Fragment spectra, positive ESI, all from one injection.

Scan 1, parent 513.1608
(205.0856, 18) (C12H13O3+)
(229.0858, 2)
(247.0961, 14) (C14H15O4+)
(265.1065, 100) (C14H17O5+)
(289.1065, 4)
-> Likely formula C23H28O13 ([M+H]+, ion C23H29O13+). Estimated probability 0.91. Observed at 287 s.

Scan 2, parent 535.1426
(227.0520, 1)
(271.0429, 2)
(287.0885, 61) (C14H16NaO5+)
(334.6710, 1)
(359.0741, 1)
(449.1406, 9) (C20H26NaO10+)
(491.1516, 50) (C22H28NaO11+)
(535.1414, 100) (C23H28NaO13+ (precursor))
-> Likely formula C23H28O13 ([M+Na]+, ion C23H28NaO13+). Estimated probability 0.99. Observed at 287 s.

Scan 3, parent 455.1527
(127.0390, 2) (C6H7O3+)
(189.0882, 4) (C10H14NaO2+)
(189.1270, 4) (C13H17O+)
(203.0530, 3) (C6H12NaO6+)
(207.0990, 18) (C10H16NaO3+)
(207.1388, 3) (C13H19O2+)
(243.0475, 11) (C8H12NaO7+)
(245.0626, 20) (C8H14NaO7+)
(271.0422, 7) (C9H12NaO8+)
(277.1652, 2) (C13H25O6+)
(287.0366, 30) (C9H12NaO9+)
(289.0526, 48) (C9H14NaO9+)
(411.1614, 17) (C18H28NaO9+)
(455.1519, 100) (C19H28NaO11+ (precursor))
-> Likely formula C19H28O11 ([M+Na]+, ion C19H28NaO11+). Estimated probability 0.91. Observed at 288 s.

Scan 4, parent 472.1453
(85.0288, 71) (C4H5O2+)
(97.0287, 34) (C5H5O2+)
(105.0185, 56) (C3H5O4+)
(109.0285, 24) (C6H5O2+)
(127.0390, 100) (C6H7O3+)
(145.0494, 69) (C6H9O4+)
(147.0438, 34) (C9H7O2+)
(159.0287, 32) (C6H7O5+)
(189.0543, 85) (C11H9O3+)
(207.0652, 37) (C11H11O4+)
(213.0547, 37) (C13H9O3+)
(231.0672, 57) (C16H9NO+•)
(249.0761, 24) (C13H13O5+)
(297.0755, 26) (C17H13O5+)
-> The ion is C20H26NO12+. Estimated probability 0.99. Observed at 294 s.

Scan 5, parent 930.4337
(107.0858, 2)
(133.1012, 41) (C10H13+)
(137.0959, 14) (C9H13O+)
(149.1328, 3)
(163.1472, 2)
(173.1333, 2)
(191.1428, 100) (C13H19O+)
(209.1534, 28) (C13H21O2+)
(421.1841, 6) (C22H29O8+)
(439.1949, 16) (C22H31O9+)
(457.2054, 6) (C22H33O10+)
-> Likely formula C22H32O10 ([2M+NH4]+, ion C44H68NO20+). Likely class: Fatty Acyls. This ion alone may not settle the call. Estimated probability 0.92. Observed at 312 s.

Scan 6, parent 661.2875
(138.0912, 8) (C8H12NO+)
(140.1068, 10) (C8H14NO+)
(216.1381, 4)
(299.1022, 8) (C16H15N2O4+)
(418.1752, 4) (C24H24N3O4+)
(422.1697, 4)
(442.1962, 8) (C23H28N3O6+)
(450.2023, 5) (C25H28N3O5+)
(464.1815, 7) (C25H26N3O6+)
(476.1809, 13) (C26H26N3O6+)
(494.1914, 100) (C26H28N3O7+)
(496.2072, 25) (C26H30N3O7+)
(633.2911, 9) (C34H41N4O8+)
(661.2844, 8) (C35H41N4O9+ (precursor))
-> Likely formula C35H40N4O9 ([M+H]+, ion C35H41N4O9+). Likely class: Tetrapyrroles and derivatives. Estimated probability 0.93. Observed at 323 s.

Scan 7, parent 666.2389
(82.9160, 7)
(137.0597, 10) (C8H9O2+)
(161.0595, 55) (C10H9O2+)
(183.9040, 6)
(291.1014, 83) (C19H15O3+)
(309.1123, 16) (C19H17O4+)
(323.1273, 100) (C20H19O4+)
(330.9204, 8)
(334.6965, 9)
(334.7313, 15)
(341.1382, 18) (C20H21O5+)
(385.3460, 8)
(389.8342, 7)
(666.2390, 10) (C31H40NO15+ (precursor))
-> Likely formula C31H36O15 ([M+NH4]+, ion C31H40NO15+). Likely class: 2-arylbenzofuran flavonoids. Estimated probability 0.93. Observed at 323 s.
Chance of each structure for C31H36O15 [M+NH4]+: COc1cc(C2Oc3c(OC)cc(C=CCOC4OC(COC(=O)CC(=O)O)C(O)C(O)C4O)cc3C2COC(C)=O)ccc1O (in silico) (14%); not listed (86%)

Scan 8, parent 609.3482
(81.0703, 90) (C6H9+)
(95.0859, 68) (C7H11+)
(109.1014, 59) (C8H13+)
(121.1012, 45) (C9H13+)
(123.1169, 65) (C9H15+)
(127.0389, 35) (C6H7O3+)
(135.1167, 56) (C10H15+)
(137.1323, 59) (C10H17+)
(149.1323, 41) (C11H17+)
(153.1272, 33) (C10H17O+)
(289.2522, 50) (C20H33O+)
(295.2628, 53) (C19H35O2+)
(307.2625, 100) (C20H35O2+)
(325.2731, 38) (C20H37O3+)
-> The ion is C29H53O13+. Estimated probability 0.93. Observed at 326 s.

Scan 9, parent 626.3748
(81.0703, 44) (C6H9+)
(95.0858, 34) (C7H11+)
(109.1013, 34) (C8H13+)
(121.1013, 25) (C9H13+)
(123.1167, 50) (C9H15+)
(127.0389, 24) (C6H7O3+)
(135.1168, 29) (C10H15+)
(137.1324, 34) (C10H17+)
(149.1322, 20) (C11H17+)
(153.1270, 26) (C10H17O+)
(289.2517, 33) (C20H33O+)
(295.2626, 41) (C19H35O2+)
(307.2627, 100) (C20H35O2+)
(325.2733, 45) (C20H37O3+)
-> Likely formula C29H52O13 ([M+NH4]+, ion C29H56NO13+). Estimated probability 0.98. Observed at 327 s.

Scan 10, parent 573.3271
(81.0703, 100) (C6H9+)
(85.0288, 43) (C4H5O2+)
(93.0702, 33) (C7H9+)
(95.0859, 77) (C7H11+)
(109.0285, 43) (C6H5O2+)
(109.1013, 70) (C8H13+)
(121.1008, 47) (C9H13+)
(123.1170, 63) (C9H15+)
(127.0389, 87) (C6H7O3+)
(135.1169, 43) (C10H15+)
(137.1325, 51) (C10H17+)
(149.1325, 45) (C11H17+)
(213.0383, 44)
(307.2623, 53) (C20H35O2+)
-> The ion is C29H49O11+. Estimated probability 0.94. Observed at 327 s.

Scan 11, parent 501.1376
(62.9199, 2)
(65.0799, 2)
(191.9829, 2)
(196.7749, 3)
(218.1800, 2)
(253.0830, 33) (C14H14NaO3+)
(325.0297, 4)
(327.0833, 2)
(362.3598, 2)
(415.1367, 18) (C20H24NaO8+)
(442.2693, 3)
(457.1461, 100) (C22H26NaO9+)
(457.2105, 5)
(501.1355, 62) (C23H26NaO11+ (precursor))
-> Likely formula C23H26O11 ([M+Na]+, ion C23H26NaO11+). Estimated probability 0.98. Observed at 334 s.

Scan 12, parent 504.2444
(81.0702, 8) (C6H9+)
(107.0859, 8) (C8H11+)
(119.0856, 19) (C9H11+)
(147.0802, 13) (C10H11O+)
(159.1170, 11) (C12H15+)
(161.1322, 53) (C12H17+)
(165.0912, 13) (C10H13O2+)
(175.1115, 14) (C12H15O+)
(175.1487, 12) (C13H19+)
(185.1323, 23) (C14H17+)
(203.1429, 58) (C14H19O+)
(221.1535, 100) (C14H21O2+)
(334.7580, 16)
(334.8006, 18)
-> Likely formula C23H34O11 ([M+NH4]+, ion C23H38NO11+). Estimated probability 0.96. Observed at 363 s.

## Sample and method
Source: Anethum foeniculum
Acquired on: Orbitrap Fusion
Setting: botanical garden, adult live plants
Material: leaf
Data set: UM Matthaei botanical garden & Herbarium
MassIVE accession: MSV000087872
